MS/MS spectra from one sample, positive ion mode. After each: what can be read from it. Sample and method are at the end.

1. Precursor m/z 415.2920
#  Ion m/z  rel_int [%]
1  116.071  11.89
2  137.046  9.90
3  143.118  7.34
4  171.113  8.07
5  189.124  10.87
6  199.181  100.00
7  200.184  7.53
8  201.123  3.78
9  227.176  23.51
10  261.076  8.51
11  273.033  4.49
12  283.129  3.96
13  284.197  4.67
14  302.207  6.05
Likely formula C20H38N4O5 ([M+H]+, ion C20H39N4O5+). Retention time: 182 s.

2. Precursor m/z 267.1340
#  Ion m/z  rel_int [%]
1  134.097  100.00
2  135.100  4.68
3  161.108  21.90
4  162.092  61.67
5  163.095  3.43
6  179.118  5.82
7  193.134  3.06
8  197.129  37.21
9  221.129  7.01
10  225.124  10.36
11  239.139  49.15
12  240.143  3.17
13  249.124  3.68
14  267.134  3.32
Likely formula C13H18N2O4 ([M+H]+, ion C13H19N2O4+). Retention time: 179 s.
Candidates for C13H18N2O4 [M+H]+, with the chance of each: CC(=O)NC(CCCCn1cccc1C=O)C(=O)O (in silico): 19% | other: 81%

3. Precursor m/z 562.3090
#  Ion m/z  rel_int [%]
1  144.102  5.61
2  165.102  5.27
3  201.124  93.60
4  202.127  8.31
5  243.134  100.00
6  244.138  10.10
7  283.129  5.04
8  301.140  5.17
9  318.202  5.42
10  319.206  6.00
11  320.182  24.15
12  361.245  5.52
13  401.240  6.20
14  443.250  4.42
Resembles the [M+H]+ spectrum of MFO-1 (CC(=O)N(O)CCCCCNC(=O)CCC(=O)N(O)CCCCCNC(=O)CCC(=O)N(O)CCCCC(=O)O, m/z 576.3239); the precursor differs by -CH2. So [M+H]+ of C24H43N5O10. The formula is firmer than the structure. Retention time: 162 s.

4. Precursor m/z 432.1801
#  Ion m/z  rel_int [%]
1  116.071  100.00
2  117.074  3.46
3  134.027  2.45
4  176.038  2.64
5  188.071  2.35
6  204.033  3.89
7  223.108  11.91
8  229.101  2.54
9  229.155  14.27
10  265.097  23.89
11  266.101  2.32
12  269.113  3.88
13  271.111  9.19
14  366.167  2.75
Likely formula C18H29N3O7S ([M+H]+, ion C18H30N3O7S+). Retention time: 175 s.

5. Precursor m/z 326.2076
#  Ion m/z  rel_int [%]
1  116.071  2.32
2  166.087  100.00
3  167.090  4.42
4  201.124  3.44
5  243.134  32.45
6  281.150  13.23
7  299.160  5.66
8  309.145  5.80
Ion C16H28N3O4+; neutral C16H27N3O4, RDBE 5; structure open. Retention time: 184 s.

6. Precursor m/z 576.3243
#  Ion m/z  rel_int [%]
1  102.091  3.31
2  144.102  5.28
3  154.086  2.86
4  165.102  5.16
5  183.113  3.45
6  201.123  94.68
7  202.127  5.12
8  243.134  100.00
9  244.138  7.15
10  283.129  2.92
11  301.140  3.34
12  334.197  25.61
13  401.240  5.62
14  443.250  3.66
Level 2: MFO-1 | C25H45N5O10 | [M+H]+ | O=C(CCC(=O)N(O)CCCCC(=O)O)NCCCCCN(O)C(=O)CCC(=O)NCCCCCN(O)C(C)=O. Retention time: 171 s.

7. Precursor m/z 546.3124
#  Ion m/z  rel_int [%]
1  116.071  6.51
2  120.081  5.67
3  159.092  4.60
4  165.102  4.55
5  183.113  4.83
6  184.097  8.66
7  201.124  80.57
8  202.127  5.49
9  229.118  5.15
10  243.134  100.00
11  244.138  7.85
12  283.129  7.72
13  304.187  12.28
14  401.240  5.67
Likely formula C24H43N5O9 ([M+H]+, ion C24H44N5O9+). Retention time: 170 s.
Candidates for C24H43N5O9 [M+H]+, with the chance of each: CC(=O)N(O)CCCCCNC(=O)CCC(=O)N(O)CCCCCNC(=O)CCC(=O)N(O)CCCC=O (in silico): 16% | CC(=O)N(O)CCCCCNC(=O)CCC(=O)N(O)CCCCCNC(=O)CCC(=O)NCCCC(=O)O (in silico): 4% | other: 80%

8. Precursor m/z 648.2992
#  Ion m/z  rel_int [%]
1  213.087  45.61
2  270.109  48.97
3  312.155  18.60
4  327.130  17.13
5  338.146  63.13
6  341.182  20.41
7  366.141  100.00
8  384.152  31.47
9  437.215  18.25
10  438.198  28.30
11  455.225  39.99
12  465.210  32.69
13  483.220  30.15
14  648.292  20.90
Likely formula C29H41N7O10 ([M+H]+, ion C29H42N7O10+). Retention time: 164 s.

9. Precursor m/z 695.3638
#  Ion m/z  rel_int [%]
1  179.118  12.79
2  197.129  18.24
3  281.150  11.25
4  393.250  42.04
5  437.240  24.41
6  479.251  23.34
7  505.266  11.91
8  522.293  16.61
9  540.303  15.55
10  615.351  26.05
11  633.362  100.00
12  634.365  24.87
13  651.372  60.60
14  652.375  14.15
No confident match or formula. Retention time: 164 s.

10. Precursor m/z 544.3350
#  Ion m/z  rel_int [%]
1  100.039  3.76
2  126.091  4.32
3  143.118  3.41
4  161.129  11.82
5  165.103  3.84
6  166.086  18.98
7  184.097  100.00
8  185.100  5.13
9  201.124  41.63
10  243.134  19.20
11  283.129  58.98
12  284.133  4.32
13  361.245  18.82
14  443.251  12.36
Likely formula C25H45N5O8 ([M+H]+, ion C25H46N5O8+). Retention time: 165 s.

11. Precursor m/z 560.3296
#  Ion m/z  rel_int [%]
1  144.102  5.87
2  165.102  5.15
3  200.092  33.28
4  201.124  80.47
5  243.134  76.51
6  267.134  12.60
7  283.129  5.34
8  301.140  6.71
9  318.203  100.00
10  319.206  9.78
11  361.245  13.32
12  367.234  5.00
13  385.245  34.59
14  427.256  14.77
Likely formula C25H45N5O9 ([M+H]+, ion C25H46N5O9+). Retention time: 162 s.
Candidates for C25H45N5O9 [M+H]+, with the chance of each: CC(=O)N(O)CCCCCNC(=O)CCC(=O)N(O)CCCCCNC(=O)CCC(=O)N(O)CCCCC=O (in silico): 6% | CC(=O)N(O)CCCCCNC(=O)CCC(=O)N(O)CCCCCNC(=O)CCC(=O)NC(C(=O)O)C(C)C (in silico): 3% | CC(=O)NCCCCCN(O)C(=O)CCC(=O)NCCCCCN(O)C(=O)CCC(=O)NC(C(=O)O)C(C)C (in silico): 3% | other: 88%

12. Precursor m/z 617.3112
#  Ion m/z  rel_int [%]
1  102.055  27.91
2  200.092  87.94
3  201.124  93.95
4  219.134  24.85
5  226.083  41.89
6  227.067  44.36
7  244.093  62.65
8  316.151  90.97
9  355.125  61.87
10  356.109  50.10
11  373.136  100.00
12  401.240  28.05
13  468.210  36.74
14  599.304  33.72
Formula C28H38F2N10O4 ([M+H]+), rings plus double bonds: 14. No structure assigned. Retention time: 165 s.

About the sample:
Source: Streptomyces sp.
MS platform: Q Exactive
Material: culture extract
Method: C18 reversed phase, positive mode DDA, Q Exactive
Medium: ISP-2 agar
Time: 14 days
Extract: methanol
Data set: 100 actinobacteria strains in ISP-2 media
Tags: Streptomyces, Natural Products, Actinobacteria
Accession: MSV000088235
